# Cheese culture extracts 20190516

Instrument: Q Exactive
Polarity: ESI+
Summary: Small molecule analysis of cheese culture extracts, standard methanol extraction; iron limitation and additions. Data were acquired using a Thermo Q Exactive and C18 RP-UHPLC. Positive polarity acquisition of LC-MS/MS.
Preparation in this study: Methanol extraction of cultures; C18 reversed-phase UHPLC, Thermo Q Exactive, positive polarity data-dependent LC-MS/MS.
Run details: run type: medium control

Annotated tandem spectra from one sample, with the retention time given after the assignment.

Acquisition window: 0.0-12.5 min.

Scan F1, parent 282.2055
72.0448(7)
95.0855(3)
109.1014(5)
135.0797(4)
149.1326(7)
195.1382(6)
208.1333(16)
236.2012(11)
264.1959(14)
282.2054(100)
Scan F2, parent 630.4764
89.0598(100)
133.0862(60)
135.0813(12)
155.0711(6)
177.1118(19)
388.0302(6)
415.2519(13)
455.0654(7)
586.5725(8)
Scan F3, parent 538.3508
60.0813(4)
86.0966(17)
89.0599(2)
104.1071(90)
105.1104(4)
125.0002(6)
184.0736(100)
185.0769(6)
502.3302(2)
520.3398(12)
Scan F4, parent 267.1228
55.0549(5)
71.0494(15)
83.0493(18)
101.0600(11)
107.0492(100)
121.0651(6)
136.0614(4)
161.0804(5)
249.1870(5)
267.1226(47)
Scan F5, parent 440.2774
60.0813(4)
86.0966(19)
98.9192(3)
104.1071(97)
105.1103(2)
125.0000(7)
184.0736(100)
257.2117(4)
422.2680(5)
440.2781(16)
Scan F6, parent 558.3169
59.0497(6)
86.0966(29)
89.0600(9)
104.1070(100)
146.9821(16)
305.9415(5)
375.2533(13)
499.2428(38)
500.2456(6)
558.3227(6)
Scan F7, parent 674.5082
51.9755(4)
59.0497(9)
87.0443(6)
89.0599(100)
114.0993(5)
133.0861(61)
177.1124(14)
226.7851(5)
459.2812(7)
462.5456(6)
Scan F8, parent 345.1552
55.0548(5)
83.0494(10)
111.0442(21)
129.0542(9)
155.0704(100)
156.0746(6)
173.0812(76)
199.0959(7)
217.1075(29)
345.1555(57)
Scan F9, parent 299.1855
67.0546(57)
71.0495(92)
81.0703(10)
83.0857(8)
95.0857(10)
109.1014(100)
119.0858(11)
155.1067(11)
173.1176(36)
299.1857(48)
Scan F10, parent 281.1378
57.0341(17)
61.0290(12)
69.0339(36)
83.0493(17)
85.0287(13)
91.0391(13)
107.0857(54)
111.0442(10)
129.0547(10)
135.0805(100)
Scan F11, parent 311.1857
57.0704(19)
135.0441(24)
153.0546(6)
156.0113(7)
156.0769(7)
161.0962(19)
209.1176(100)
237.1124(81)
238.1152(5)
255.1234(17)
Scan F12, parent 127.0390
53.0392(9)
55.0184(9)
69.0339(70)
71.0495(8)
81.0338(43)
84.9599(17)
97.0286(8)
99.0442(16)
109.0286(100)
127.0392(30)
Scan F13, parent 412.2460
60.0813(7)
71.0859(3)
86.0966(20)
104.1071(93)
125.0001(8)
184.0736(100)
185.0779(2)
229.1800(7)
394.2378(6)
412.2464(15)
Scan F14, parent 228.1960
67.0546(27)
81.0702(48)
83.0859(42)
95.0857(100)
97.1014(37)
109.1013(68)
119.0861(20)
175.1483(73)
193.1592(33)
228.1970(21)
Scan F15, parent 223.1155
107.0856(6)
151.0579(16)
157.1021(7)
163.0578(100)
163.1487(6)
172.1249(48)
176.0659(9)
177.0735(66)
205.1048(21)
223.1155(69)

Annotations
F1 (282.2055): Likely formula C16H27NO3 ([M+H]+, ion C16H28NO3+). It comes off at 4.7 min.
Assigned peaks: 72.0448: C3H6NO+; 95.0855: C7H11+; 109.1014: C8H13+; 135.0797: C9H11O+; 149.1326: C11H17+; 195.1382: C12H19O2+ (C4H9NO lost); 208.1333: C12H18NO2+ (C4H10O lost); 236.2012: C15H26NO+ (CH2O2 lost); 264.1959: C16H26NO2+ (H2O lost); 282.2054: C16H28NO3+ precursor
F2 (630.4764): Likely formula C31H64O11 ([M+NH4]+, ion C31H68NO11+). Likely class: Organooxygen compounds. Confidence 0.94. It comes off at 5.5 min.
Structure candidates for C31H64O11 [M+NH4]+, most likely first: CCCCCCCCCCCOCCOCCOCCOCCOCCOCCOCCOCCOCCOCCO: 13%; CCCCCCCCCC(C)OCCOCCOCCOCCOCCOCCOCCOCCOCCOCCO (in silico): 3%; other: 84%
Assigned peaks: 89.0598: C4H9O2+; 133.0862: C6H13O3+; 135.0813: C9H11O+; 155.0711: C8H11O3+; 177.1118: C8H17O4+
F3 (538.3508): Lipid LPC 18:1;O (C26H52NO8P, [M+H]+); chains and positions are not fixed. It comes off at 5.1 min.
Assigned peaks: 60.0813: C3H10N+; 86.0966: C5H12N+; 104.1071: C5H14NO+; 125.0002: C2H6O4P+; 184.0736: C5H15NO4P+; 520.3398: C26H51NO7P+ (H2O lost)
F4 (267.1228): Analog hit: Phomopsolid B | CC=C(C)C(=O)OC1C=CC(=O)OC1C=CC(O)C(C)O | [M+H-H2O]+ | delta -12.0000 | -C. That gives C14H19O5+. The link is tentative. It comes off at 5.3 min.
Assigned peaks: 55.0549: C4H7+; 71.0494: C4H7O+; 83.0493: C5H7O+; 101.0600: C5H9O2+; 107.0492: C7H7O+; 121.0651: C8H9O+; 267.1226: C14H19O5+ precursor
F5 (440.2774): Level 3: LPC 12:0 | C20H42NO7P | [M+H]+. It comes off at 5.0 min.
Assigned peaks: 60.0813: C3H10N+; 86.0966: C5H12N+; 104.1071: C5H14NO+; 125.0000: C2H6O4P+; 184.0736: C5H15NO4P+; 257.2117: C15H29O3+; 422.2680: C20H41NO6P+ (H2O lost); 440.2781: C20H43NO7P+ precursor
F6 (558.3169): Likely formula C26H50NO8P ([M+Na]+, ion C26H50NNaO8P+). Likely class: Glycerophospholipids. Confidence 0.97. It comes off at 5.0 min.
Assigned peaks: 59.0497: C3H7O+; 86.0966: C5H12N+; 89.0600: C4H9O2+; 104.1070: C5H14NO+; 146.9821: C2H5NaO4P+; 375.2533: C23H35O4+; 499.2428: C23H41NaO8P+ (C3H9N lost); 558.3227: C26H50NNaO8P+ precursor
F7 (674.5082): Likely formula C33H68O12 ([M+NH4]+, ion C33H72NO12+). Likely class: Organooxygen compounds. It comes off at 5.5 min.
Structure candidates for C33H68O12 [M+NH4]+, most likely first: CCCCCCCCCCCOCCOCCOCCOCCOCCOCCOCCOCCOCCOCCOCCO: 26%; CCCCCCCCCC(C)OCCOCCOCCOCCOCCOCCOCCOCCOCCOCCOCCO (in silico): 4%; other: 70%
Assigned peaks: 59.0497: C3H7O+; 87.0443: C4H7O2+; 89.0599: C4H9O2+; 133.0861: C6H13O3+; 177.1124: C8H17O4+; 459.2812: C20H43O11+
F8 (345.1552): Ion formula C16H25O8+; adduct and structure open. Confidence 0.92. It comes off at 4.3 min.
Assigned peaks: 55.0548: C4H7+; 83.0494: C5H7O+; 111.0442: C6H7O2+; 129.0542: C6H9O3+; 155.0704: C8H11O3+; 173.0812: C8H13O4+; 199.0959: C10H15O4+; 217.1075: C10H17O5+; 345.1555: C16H25O8+ precursor
F9 (299.1855): Ion formula probably C16H27O5+. This ion alone may not settle the call. Confidence 0.65. It comes off at 4.9 min.
Assigned peaks: 67.0546: C5H7+; 71.0495: C4H7O+; 81.0703: C6H9+; 83.0857: C6H11+; 95.0857: C7H11+; 109.1014: C8H13+; 119.0858: C9H11+; 155.1067: C9H15O2+; 173.1176: C9H17O3+; 299.1857: C16H27O5+ precursor
F10 (281.1378): Ion formula C15H21O5+; adduct and structure open. It comes off at 5.5 min.
Structure candidates for C15H22O6 [M+H-H2O]+, most likely first: Cc1ccc(C2OC(CO)C(O)C(C(O)CO)O2)cc1C: 27%; Cc1ccc(C2OCC(O)C(C(O)C(O)CO)O2)cc1C: 9%; Cc1ccc(C2OCC(O)C(C(O)C(O)CO)O2)c(C)c1: 7%; other: 57%
Assigned peaks: 57.0341: C3H5O+; 61.0290: C2H5O2+; 69.0339: C4H5O+; 83.0493: C5H7O+; 85.0287: C4H5O2+; 91.0391: C3H7O3+; 107.0857: C8H11+; 111.0442: C6H7O2+; 129.0547: C6H9O3+; 135.0805: C9H11O+
F11 (311.1857): Ion formula probably C17H27O5+. It comes off at 5.2 min.
Assigned peaks: 57.0704: C4H9+; 135.0441: C8H7O2+; 153.0546: C8H9O3+; 161.0962: C11H13O+; 209.1176: C12H17O3+; 237.1124: C13H17O4+ (C4H10O lost); 255.1234: C13H19O5+ (C4H8 lost)
F12 (127.0390): Ion formula C6H7O3+; adduct and structure open. Possibly formed in the source. Confidence 1.00. It comes off at 5.2 min.
Assigned peaks: 53.0392: C4H5+ (C2H2O3 lost); 55.0184: C3H3O+ (C3H4O2 lost); 69.0339: C4H5O+ (C2H2O2 lost); 71.0495: C4H7O+ (C2O2 lost); 81.0338: C5H5O+ (CH2O2 lost); 97.0286: C5H5O2+ (CH2O lost); 99.0442: C5H7O2+ (CO lost); 109.0286: C6H5O2+ (H2O lost); 127.0392: C6H7O3+ precursor
F13 (412.2460): lysophosphatidylcholine; LPC 10:0; C18H38NO7P; [M+H]+. It comes off at 4.4 min.
Assigned peaks: 60.0813: C3H10N+; 86.0966: C5H12N+; 104.1071: C5H14NO+; 125.0001: C2H6O4P+; 184.0736: C5H15NO4P+; 229.1800: C13H25O3+; 412.2464: C18H39NO7P+ precursor
F14 (228.1960): Ion formula C13H26NO2+; adduct and structure open. Likely class: Fatty Acyls. Confidence 1.00. It comes off at 4.7 min.
Assigned peaks: 67.0546: C5H7+; 81.0702: C6H9+; 83.0859: C6H11+; 95.0857: C7H11+; 97.1014: C7H13+; 109.1013: C8H13+; 119.0861: C9H11+; 175.1483: C13H19+ (2 H2O + NH3 lost); 193.1592: C13H21O+ (H2O + NH3 lost); 228.1970: C13H26NO2+ precursor
F15 (223.1155): Likely formula C13H18OS ([M+H]+, ion C13H19OS+). Likely class: Thiophenols. Confidence 0.91. It comes off at 4.5 min.
Assigned peaks: 107.0856: C8H11+; 151.0579: C9H11S+ (C4H8O lost); 157.1021: C12H13+ (CH6OS lost); 163.0578: C10H11S+ (C3H8O lost); 163.1487: C12H19+ (COS lost); 172.1249: C13H16+•; 177.0735: C11H13S+ (C2H6O lost); 205.1048: C13H17S+ (H2O lost); 223.1155: C13H19OS+ precursor
